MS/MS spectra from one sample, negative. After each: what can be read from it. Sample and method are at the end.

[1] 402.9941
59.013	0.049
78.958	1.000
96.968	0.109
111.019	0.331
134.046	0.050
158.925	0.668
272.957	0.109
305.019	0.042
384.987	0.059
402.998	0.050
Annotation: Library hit: Uridine 5'-diphosphate; C9H14N2O12P2; [M-H]-; O=c1ccn(C2OC(COP(=O)(O)OP(=O)(O)O)C(O)C2O)c(=O)[nH]1.
Peak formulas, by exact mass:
272.957 C8H5NO6P2-•
111.019 C4H3N2O2- (piece *n1ccc(=O)[nH]c1=O)
96.968 H2O4P- dihydrogen phosphate
78.958 O3P- metaphosphate

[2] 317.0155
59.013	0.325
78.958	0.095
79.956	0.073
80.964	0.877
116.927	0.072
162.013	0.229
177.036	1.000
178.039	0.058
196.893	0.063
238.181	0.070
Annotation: Likely formula C12H14O6S2 ([M-H]-, ion C12H13O6S2-). Estimated probability 0.84.
Peak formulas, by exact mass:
177.036 C10H9OS- (loss of C2H4O5S)
162.013 C9H6OS-•
80.964 HO3S-
59.013 C2H3O2-

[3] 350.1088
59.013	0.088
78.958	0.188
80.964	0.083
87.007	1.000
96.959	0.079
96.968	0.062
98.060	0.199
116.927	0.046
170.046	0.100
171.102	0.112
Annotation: Likely formula C13H21NO10 ([M-H]-, ion C13H20NO10-). Estimated probability 0.96.
Peak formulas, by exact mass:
171.102 C9H15O3- (loss of C4H5NO7)
98.060 C5H8NO-
87.007 C3H3O3-
59.013 C2H3O2-
Ranked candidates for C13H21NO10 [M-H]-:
N-Acetyl-9-O-acetylneuraminic acid, CC(=O)NC1C(O)CC(O)(C(=O)O)OC1C(O)C(O)COC(C)=O, p=0.30
7-O-Acetyl-N-acetylneuraminic acid, CC(=O)NC1C(O)CC(O)(C(=O)O)OC1C(OC(C)=O)C(O)CO, p=0.08
CC(=O)NC1C(O)CC(O)(C(=O)O)OC1C(=O)C(O)C(O)C(C)O, p=0.04
CC(=O)NC(C(O)CC(=O)C(=O)O)C(O)C(O)C(O)COC(C)=O, p=0.04
CC(=O)N(C(C)=O)C1C(O)CC(O)(C(=O)O)OC1C(O)C(O)CO, p=0.04
none of these, p=0.50

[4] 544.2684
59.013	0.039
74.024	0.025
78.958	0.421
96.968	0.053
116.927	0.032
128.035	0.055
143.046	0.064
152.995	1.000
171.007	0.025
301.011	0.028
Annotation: Lipid LPS 20:4 (C26H44NO9P, [M-H]-); chains and positions are not fixed. Estimated probability 0.93.
Peak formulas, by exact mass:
152.995 C3H6O5P-
128.035 C5H6NO3-
96.968 H2O4P-
78.958 O3P-

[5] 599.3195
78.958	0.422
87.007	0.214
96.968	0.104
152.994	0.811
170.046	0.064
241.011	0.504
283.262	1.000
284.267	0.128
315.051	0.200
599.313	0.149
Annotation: Fragments are those of a lysophosphatidylinositol. Mass fits LPI 18:0, C27H53O12P, as [M-H]-. The spectrum gives chain length, not branching or attachment site.
Peak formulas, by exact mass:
599.313 precursor
283.262 C18H35O2-
241.011 C6H10O8P-
152.994 C3H6O5P-
96.968 H2O4P-
87.007 C3H3O3-
78.958 O3P-

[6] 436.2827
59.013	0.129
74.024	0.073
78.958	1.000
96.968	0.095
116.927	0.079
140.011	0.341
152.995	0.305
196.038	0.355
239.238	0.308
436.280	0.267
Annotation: Ion formula C21H43NO6P-; adduct and structure open. Estimated probability 1.00.
Peak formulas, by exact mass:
436.280 precursor
152.995 C3H6O5P-
140.011 C2H7NO4P-
96.968 H2O4P-
78.958 O3P-
74.024 C2H4NO2-
59.013 C2H3O2-

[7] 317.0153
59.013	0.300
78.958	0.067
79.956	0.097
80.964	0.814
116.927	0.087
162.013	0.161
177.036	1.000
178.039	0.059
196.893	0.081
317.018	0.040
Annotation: Likely formula C12H14O6S2 ([M-H]-, ion C12H13O6S2-). Estimated probability 0.84.
Peak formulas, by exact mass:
177.036 C10H9OS- (loss of C2H4O5S)
162.013 C9H6OS-•
80.964 HO3S-
59.013 C2H3O2-

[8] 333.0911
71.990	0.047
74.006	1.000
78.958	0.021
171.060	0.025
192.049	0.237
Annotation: Penicillin G, C16H18N2O4S, [M-H]-, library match (level 2). SMILES CC1(C)SC2C(NC(=O)Cc3ccccc3)C(=O)N2C1C(=O)O. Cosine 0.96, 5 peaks.
Peak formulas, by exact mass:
74.006 C2H4NS-
71.990 C2H2NS-

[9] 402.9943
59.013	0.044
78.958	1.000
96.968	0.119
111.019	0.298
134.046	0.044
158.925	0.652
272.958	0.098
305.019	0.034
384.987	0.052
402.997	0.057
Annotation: [M-H]- of Uridine 5'-diphosphate (C9H14N2O12P2); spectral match. O=c1ccn(C2OC(COP(=O)(O)OP(=O)(O)O)C(O)C2O)c(=O)[nH]1.
Peak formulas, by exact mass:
402.997 precursor
111.019 C4H3N2O2- (piece *n1ccc(=O)[nH]c1=O)
96.968 H2O4P- dihydrogen phosphate
78.958 O3P- metaphosphate

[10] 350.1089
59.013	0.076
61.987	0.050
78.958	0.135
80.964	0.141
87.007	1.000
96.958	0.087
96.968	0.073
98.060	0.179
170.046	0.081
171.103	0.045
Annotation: Likely formula C13H21NO10 ([M-H]-, ion C13H20NO10-). Likely class: Organooxygen compounds. Estimated probability 0.96.
Peak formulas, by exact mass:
170.046 C7H8NO4- (loss of C6H12O6)
98.060 C5H8NO-
87.007 C3H3O3-
59.013 C2H3O2-
Ranked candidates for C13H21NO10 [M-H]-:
N-Acetyl-9-O-acetylneuraminic acid, CC(=O)NC1C(O)CC(O)(C(=O)O)OC1C(O)C(O)COC(C)=O, p=0.30
7-O-Acetyl-N-acetylneuraminic acid, CC(=O)NC1C(O)CC(O)(C(=O)O)OC1C(OC(C)=O)C(O)CO, p=0.08
CC(=O)NC1C(O)CC(O)(C(=O)O)OC1C(=O)C(O)C(O)C(C)O, p=0.04
CC(=O)NC(C(O)CC(=O)C(=O)O)C(O)C(O)C(O)COC(C)=O, p=0.04
CC(=O)N(C(C)=O)C1C(O)CC(O)(C(=O)O)OC1C(O)C(O)CO, p=0.04
none of these, p=0.50

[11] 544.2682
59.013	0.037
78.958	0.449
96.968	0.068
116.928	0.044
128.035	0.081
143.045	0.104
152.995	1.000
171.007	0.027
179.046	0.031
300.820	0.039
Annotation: Lipid LPS 20:4 (C26H44NO9P, [M-H]-); chains and positions are not fixed. Estimated probability 0.92.
Peak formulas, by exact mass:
152.995 C3H6O5P-
128.035 C5H6NO3-
96.968 H2O4P-
78.958 O3P-

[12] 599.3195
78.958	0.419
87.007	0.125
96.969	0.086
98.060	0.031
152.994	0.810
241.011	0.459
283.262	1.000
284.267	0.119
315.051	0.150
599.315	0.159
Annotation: Lipid: LPI 18:0 (C27H53O12P, [M-H]-).
Peak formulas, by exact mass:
599.315 precursor
283.262 C18H35O2-
241.011 C6H10O8P-
152.994 C3H6O5P-
96.969 H2O4P-
87.007 C3H3O3-
78.958 O3P-

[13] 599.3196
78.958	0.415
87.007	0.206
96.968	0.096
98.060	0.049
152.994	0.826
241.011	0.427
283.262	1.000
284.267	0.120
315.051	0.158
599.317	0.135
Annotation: Fragments are those of a lysophosphatidylinositol. Mass fits LPI 18:0, C27H53O12P, as [M-H]-. The spectrum gives chain length, not branching or attachment site.
Peak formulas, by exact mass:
599.317 precursor
283.262 C18H35O2-
152.994 C3H6O5P-
96.968 H2O4P-
87.007 C3H3O3-
78.958 O3P-

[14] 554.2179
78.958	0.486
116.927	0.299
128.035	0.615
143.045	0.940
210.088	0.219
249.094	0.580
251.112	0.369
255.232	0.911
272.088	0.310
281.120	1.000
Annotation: Ion formula C25H36N3O9S-; adduct and structure open. Likely class: Carboxylic acids and derivatives. Estimated probability 0.97.
Peak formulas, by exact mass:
281.120 C15H21O3S-
272.088 C12H16O7-•
251.112 C10H19O7-
249.094 C14H17O2S-
210.088 C9H12N3O3-
143.045 C5H7N2O3-
128.035 C5H6NO3-

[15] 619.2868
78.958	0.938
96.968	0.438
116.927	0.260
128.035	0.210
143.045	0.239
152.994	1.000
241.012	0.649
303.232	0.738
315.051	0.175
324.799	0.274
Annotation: lysophosphatidylinositol; LPI 20:4; C29H49O12P; [M-H]-.
Peak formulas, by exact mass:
152.994 C3H6O5P-
96.968 H2O4P-
78.958 O3P-

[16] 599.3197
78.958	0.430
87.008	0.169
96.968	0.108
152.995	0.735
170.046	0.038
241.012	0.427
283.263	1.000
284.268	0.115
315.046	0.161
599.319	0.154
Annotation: LPI 18:0, C27H53O12P, [M-H]-; lysophosphatidylinositol by its class-specific fragments.
Peak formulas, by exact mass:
599.319 precursor
315.046 C9H16O10P-
283.263 C18H35O2-
152.995 C3H6O5P-
96.968 H2O4P-
87.008 C3H3O3-
78.958 O3P-

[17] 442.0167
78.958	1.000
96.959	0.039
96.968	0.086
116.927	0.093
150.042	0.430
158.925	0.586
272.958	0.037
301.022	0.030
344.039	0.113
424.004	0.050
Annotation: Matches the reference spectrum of Guanosine diphosphate. Formula C10H15N5O11P2, ion [M-H]-, structure Nc1nc2c(ncn2C2OC(COP(=O)(O)OP(=O)(O)O)C(O)C2O)c(=O)[nH]1. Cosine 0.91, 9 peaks.
Peak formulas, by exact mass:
424.004 C10H12N5O10P2- (loss of H2O)
344.039 C10H11N5O7P- (piece *P(=O)(O)OCC1OC(n2cnc3c(=O)[nH]c(N)nc32)C(O)C1O)
150.042 C5H4N5O- (piece *n1cnc2c(=O)[nH]c(N)nc21)
96.968 H2O4P- dihydrogen phosphate
78.958 O3P- metaphosphate

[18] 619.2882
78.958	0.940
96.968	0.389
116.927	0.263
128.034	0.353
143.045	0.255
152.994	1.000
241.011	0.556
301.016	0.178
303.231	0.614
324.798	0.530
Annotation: Level 3: LPI 20:4 | C29H49O12P | [M-H]-.
Peak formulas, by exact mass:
303.231 C20H31O2-
241.011 C6H10O8P-
152.994 C3H6O5P-
96.968 H2O4P-
78.958 O3P-

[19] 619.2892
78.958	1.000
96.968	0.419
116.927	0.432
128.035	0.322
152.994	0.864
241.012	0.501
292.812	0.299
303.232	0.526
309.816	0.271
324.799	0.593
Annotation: Level 3: LPI 20:4 | C29H49O12P | [M-H]-.
Peak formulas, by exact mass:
303.232 C20H31O2-
152.994 C3H6O5P-
96.968 H2O4P-
78.958 O3P-

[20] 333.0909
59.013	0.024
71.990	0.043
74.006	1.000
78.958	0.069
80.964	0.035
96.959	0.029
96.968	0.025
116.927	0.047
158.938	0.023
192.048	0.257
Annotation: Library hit: Penicillin G; C16H18N2O4S; [M-H]-; CC1(C)SC2C(NC(=O)Cc3ccccc3)C(=O)N2C1C(=O)O. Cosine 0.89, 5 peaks.
Peak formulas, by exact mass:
192.048 C10H10NOS- (loss of C6H7NO3)
74.006 C2H4NS-
71.990 C2H2NS-

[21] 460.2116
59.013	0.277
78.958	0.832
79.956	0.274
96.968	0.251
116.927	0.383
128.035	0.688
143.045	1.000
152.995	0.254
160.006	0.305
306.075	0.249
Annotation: Likely formula C20H35N3O7S ([M-H]-, ion C20H34N3O7S-). Estimated probability 0.91.
Peak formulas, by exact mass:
306.075 C10H16N3O6S- (loss of C10H18O)
160.006 C5H6NO3S-
143.045 C5H7N2O3-
128.035 C5H6NO3-
59.013 C2H3O2-

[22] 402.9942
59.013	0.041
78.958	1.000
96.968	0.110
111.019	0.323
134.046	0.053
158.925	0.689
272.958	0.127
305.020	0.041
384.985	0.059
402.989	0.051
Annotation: C9H14N2O12P2, seen as [M-H]-. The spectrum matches Uridine 5'-diphosphate, OC1C(O)C(COP(=O)(O)OP(=O)(O)O)OC1n1ccc(=O)[nH]c1=O (MSI level 2).
Peak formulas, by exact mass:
402.989 precursor
272.958 C8H5NO6P2-•
111.019 C4H3N2O2- (piece *n1ccc(=O)[nH]c1=O)
96.968 H2O4P- dihydrogen phosphate
78.958 O3P- metaphosphate

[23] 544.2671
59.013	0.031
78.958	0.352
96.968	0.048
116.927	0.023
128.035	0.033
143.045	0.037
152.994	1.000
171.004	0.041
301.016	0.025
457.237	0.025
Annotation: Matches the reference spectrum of LPS 20:4: C26H44NO9P, ion [M-H]-. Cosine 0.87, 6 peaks.
Peak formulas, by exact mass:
171.004 C3H8O6P-
152.994 C3H6O5P-
96.968 H2O4P-
78.958 O3P-

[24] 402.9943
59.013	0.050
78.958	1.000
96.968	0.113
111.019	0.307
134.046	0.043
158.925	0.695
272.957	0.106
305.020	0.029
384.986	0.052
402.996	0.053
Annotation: Level 2: Uridine 5'-diphosphate | C9H14N2O12P2 | [M-H]- | O=c1ccn(C2OC(COP(=O)(O)OP(=O)(O)O)C(O)C2O)c(=O)[nH]1.
Peak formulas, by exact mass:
402.996 precursor
272.957 C8H5NO6P2-•
111.019 C4H3N2O2- (piece *n1ccc(=O)[nH]c1=O)
96.968 H2O4P- dihydrogen phosphate
78.958 O3P- metaphosphate

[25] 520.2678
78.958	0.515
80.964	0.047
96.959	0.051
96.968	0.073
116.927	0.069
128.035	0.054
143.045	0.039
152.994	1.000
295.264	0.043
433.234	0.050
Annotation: Likely formula C24H44NO9P ([M-H]-, ion C24H43NO9P-). Estimated probability 0.96.
Peak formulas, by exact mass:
433.234 C21H38O7P- (loss of C3H5NO2)
152.994 C3H6O5P-
128.035 C5H6NO3-
96.968 H2O4P-
78.958 O3P-

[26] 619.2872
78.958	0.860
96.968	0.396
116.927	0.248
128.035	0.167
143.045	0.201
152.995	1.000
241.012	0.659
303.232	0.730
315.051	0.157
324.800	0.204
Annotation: lysophosphatidylinositol; LPI 20:4; C29H49O12P; [M-H]-.
Peak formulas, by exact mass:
303.232 C20H31O2-
152.995 C3H6O5P-
96.968 H2O4P-
78.958 O3P-

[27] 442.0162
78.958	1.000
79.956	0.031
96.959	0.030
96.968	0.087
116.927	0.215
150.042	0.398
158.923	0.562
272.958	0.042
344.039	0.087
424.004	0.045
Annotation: Guanosine diphosphate, C10H15N5O11P2, [M-H]-, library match (level 2). SMILES Nc1nc2c(ncn2C2OC(COP(=O)(O)OP(=O)(O)O)C(O)C2O)c(=O)[nH]1. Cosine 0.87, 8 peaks.
Peak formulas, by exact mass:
424.004 C10H12N5O10P2- (loss of H2O)
96.968 H2O4P- dihydrogen phosphate
78.958 O3P- metaphosphate

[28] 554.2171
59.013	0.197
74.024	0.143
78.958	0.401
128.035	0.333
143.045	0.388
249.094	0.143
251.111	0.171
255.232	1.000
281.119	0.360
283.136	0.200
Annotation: Likely formula C25H37N3O9S ([M-H]-, ion C25H36N3O9S-). Estimated probability 0.94.
Peak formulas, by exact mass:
283.136 C15H23O3S-
281.119 C15H21O3S-
255.232 C16H31O2-
251.111 C10H19O7-
249.094 C14H17O2S-
143.045 C5H7N2O3-
128.035 C5H6NO3-
74.024 C2H4NO2-
59.013 C2H3O2-

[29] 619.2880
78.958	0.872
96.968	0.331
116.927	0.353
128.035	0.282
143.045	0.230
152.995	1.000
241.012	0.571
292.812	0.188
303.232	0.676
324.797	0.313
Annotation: Lipid: LPI 20:4 (C29H49O12P, [M-H]-).
Peak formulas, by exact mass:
303.232 C20H31O2-
152.995 C3H6O5P-
96.968 H2O4P-
78.958 O3P-

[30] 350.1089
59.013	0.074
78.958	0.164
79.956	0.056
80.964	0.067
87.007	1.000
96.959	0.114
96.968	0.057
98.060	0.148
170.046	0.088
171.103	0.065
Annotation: Likely formula C13H21NO10 ([M-H]-, ion C13H20NO10-). Estimated probability 0.95.
Peak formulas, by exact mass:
170.046 C7H8NO4- (loss of C6H12O6)
98.060 C5H8NO-
87.007 C3H3O3-
59.013 C2H3O2-
Ranked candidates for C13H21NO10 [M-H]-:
N-Acetyl-9-O-acetylneuraminic acid, CC(=O)NC1C(O)CC(O)(C(=O)O)OC1C(O)C(O)COC(C)=O, p=0.30
7-O-Acetyl-N-acetylneuraminic acid, CC(=O)NC1C(O)CC(O)(C(=O)O)OC1C(OC(C)=O)C(O)CO, p=0.08
CC(=O)NC1C(O)CC(O)(C(=O)O)OC1C(=O)C(O)C(O)C(C)O, p=0.04
CC(=O)NC(C(O)CC(=O)C(=O)O)C(O)C(O)C(O)COC(C)=O, p=0.04
CC(=O)N(C(C)=O)C1C(O)CC(O)(C(=O)O)OC1C(O)C(O)CO, p=0.04
none of these, p=0.50

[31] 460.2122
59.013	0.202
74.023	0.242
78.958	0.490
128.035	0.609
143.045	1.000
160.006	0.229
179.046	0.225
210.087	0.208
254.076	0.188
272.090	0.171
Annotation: Likely formula C20H35N3O7S ([M-H]-, ion C20H34N3O7S-). Estimated probability 0.91.
Peak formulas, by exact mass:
272.090 C7H18N3O6S- (loss of C13H16O)
254.076 C10H12N3O5-
210.087 C9H12N3O3-
179.046 C8H7N2O3-
160.006 C5H6NO3S-
143.045 C5H7N2O3-
128.035 C5H6NO3-
74.023 C2H4NO2-
59.013 C2H3O2-

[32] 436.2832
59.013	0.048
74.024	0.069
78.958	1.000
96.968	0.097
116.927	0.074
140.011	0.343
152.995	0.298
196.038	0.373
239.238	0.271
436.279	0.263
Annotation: Ion formula C21H43NO6P-; adduct and structure open. Estimated probability 1.00.
Peak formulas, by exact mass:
436.279 precursor
152.995 C3H6O5P-
140.011 C2H7NO4P-
96.968 H2O4P-
78.958 O3P-
74.024 C2H4NO2-
59.013 C2H3O2-

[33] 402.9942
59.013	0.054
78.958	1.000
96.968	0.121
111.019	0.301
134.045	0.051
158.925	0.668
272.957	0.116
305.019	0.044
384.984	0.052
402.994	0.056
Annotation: Neutral formula C9H14N2O12P2 ([M-H]-); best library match Uridine 5'-diphosphate, SMILES O=c1ccn(C2OC(COP(=O)(O)OP(=O)(O)O)C(O)C2O)c(=O)[nH]1.
Peak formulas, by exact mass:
402.994 precursor
272.957 C8H5NO6P2-•
111.019 C4H3N2O2- (piece *n1ccc(=O)[nH]c1=O)
96.968 H2O4P- dihydrogen phosphate
78.958 O3P- metaphosphate

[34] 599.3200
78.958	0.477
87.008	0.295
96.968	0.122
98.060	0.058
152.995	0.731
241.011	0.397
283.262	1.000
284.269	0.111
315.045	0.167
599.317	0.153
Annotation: Level 3: LPI 18:0 | C27H53O12P | [M-H]-.
Peak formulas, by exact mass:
599.317 precursor
315.045 C9H16O10P-
283.262 C18H35O2-
241.011 C6H10O8P-
152.995 C3H6O5P-
96.968 H2O4P-
87.008 C3H3O3-
78.958 O3P-

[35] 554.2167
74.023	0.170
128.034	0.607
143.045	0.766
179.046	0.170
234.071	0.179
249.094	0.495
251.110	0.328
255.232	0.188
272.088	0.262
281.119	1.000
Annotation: Ion formula C25H36N3O9S-; adduct and structure open. Estimated probability 0.97.
Peak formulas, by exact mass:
281.119 C15H21O3S-
272.088 C12H16O7-•
255.232 C16H31O2-
251.110 C14H19O2S-
249.094 C14H17O2S-
234.071 C7H12N3O6-
179.046 C8H7N2O3-
143.045 C5H7N2O3-
128.034 C5H6NO3-
74.023 C2H4NO2-

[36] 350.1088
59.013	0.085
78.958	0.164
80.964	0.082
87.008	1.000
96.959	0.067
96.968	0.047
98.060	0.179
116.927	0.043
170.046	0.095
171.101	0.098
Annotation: Likely formula C13H21NO10 ([M-H]-, ion C13H20NO10-). Estimated probability 0.96.
Peak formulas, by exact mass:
171.101 C9H15O3- (loss of C4H5NO7)
98.060 C5H8NO-
87.008 C3H3O3-
59.013 C2H3O2-
Ranked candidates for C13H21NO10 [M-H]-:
N-Acetyl-9-O-acetylneuraminic acid, CC(=O)NC1C(O)CC(O)(C(=O)O)OC1C(O)C(O)COC(C)=O, p=0.30
7-O-Acetyl-N-acetylneuraminic acid, CC(=O)NC1C(O)CC(O)(C(=O)O)OC1C(OC(C)=O)C(O)CO, p=0.08
CC(=O)NC1C(O)CC(O)(C(=O)O)OC1C(=O)C(O)C(O)C(C)O, p=0.04
CC(=O)NC(C(O)CC(=O)C(=O)O)C(O)C(O)C(O)COC(C)=O, p=0.04
CC(=O)N(C(C)=O)C1C(O)CC(O)(C(=O)O)OC1C(O)C(O)CO, p=0.04
none of these, p=0.50

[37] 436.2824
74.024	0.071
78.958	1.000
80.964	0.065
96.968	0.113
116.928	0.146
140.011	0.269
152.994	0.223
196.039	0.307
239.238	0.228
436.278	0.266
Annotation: Ion formula C21H43NO6P-; adduct and structure open. Likely class: Glycerophospholipids. Estimated probability 1.00.
Peak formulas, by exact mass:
436.278 precursor
152.994 C3H6O5P-
140.011 C2H7NO4P-
96.968 H2O4P-
78.958 O3P-
74.024 C2H4NO2-

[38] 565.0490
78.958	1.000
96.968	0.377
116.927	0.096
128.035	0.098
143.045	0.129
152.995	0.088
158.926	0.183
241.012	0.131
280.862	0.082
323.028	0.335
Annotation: Likely formula C15H24N2O17P2 ([M-H]-, ion C15H23N2O17P2-). Estimated probability 0.97.
Peak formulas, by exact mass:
152.995 C3H6O5P-
143.045 C5H7N2O3-
128.035 C5H6NO3-
96.968 H2O4P-
78.958 O3P-
Ranked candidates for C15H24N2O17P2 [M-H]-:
Uridine diphosphate glucose, O=c1nc(O)ccn1C1OC(COP(=O)(O)OP(=O)(O)OC2OC(CO)C(O)C(O)C2O)C(O)C1O, p=0.30
O=CC(O)C(O)C(O)C(CO)OP(=O)(OCC1OC(n2ccc(=O)[nH]c2=O)C(O)C1O)OP(=O)(O)O, p=0.12
O=c1ccn(C2OC(COP(=O)(O)OP(=O)(O)OC3OC(C(O)CO)C(O)C3O)C(O)C2O)c(=O)[nH]1, p=0.06
O=c1ccn(C2OC(COP(=O)(O)OP(=O)(O)OCC3(O)OC(CO)C(O)C3O)C(O)C2O)c(=O)[nH]1, p=0.05
O=c1ccn(C2OC(COP(=O)(O)OP(=O)(O)OCC3OC(O)C(O)C(O)C3O)C(O)C2O)c(=O)[nH]1, p=0.04
none of these, p=0.43

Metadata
Source given for the study: Rattus norvegicus
Acquired on: Thermo Q Exactive HF-X Orbitrap
Preparation in this study: Cells washed with PBS, quenched in methanol, extracted with methanol:water 4:1 by freeze-thaw, reconstituted in methanol:water 7:3. HSS T3 reversed-phase UPLC, Q Exactive HF-X, positive and negative ESI, full scan m/z 75-1000 with data-dependent MS2.
Method: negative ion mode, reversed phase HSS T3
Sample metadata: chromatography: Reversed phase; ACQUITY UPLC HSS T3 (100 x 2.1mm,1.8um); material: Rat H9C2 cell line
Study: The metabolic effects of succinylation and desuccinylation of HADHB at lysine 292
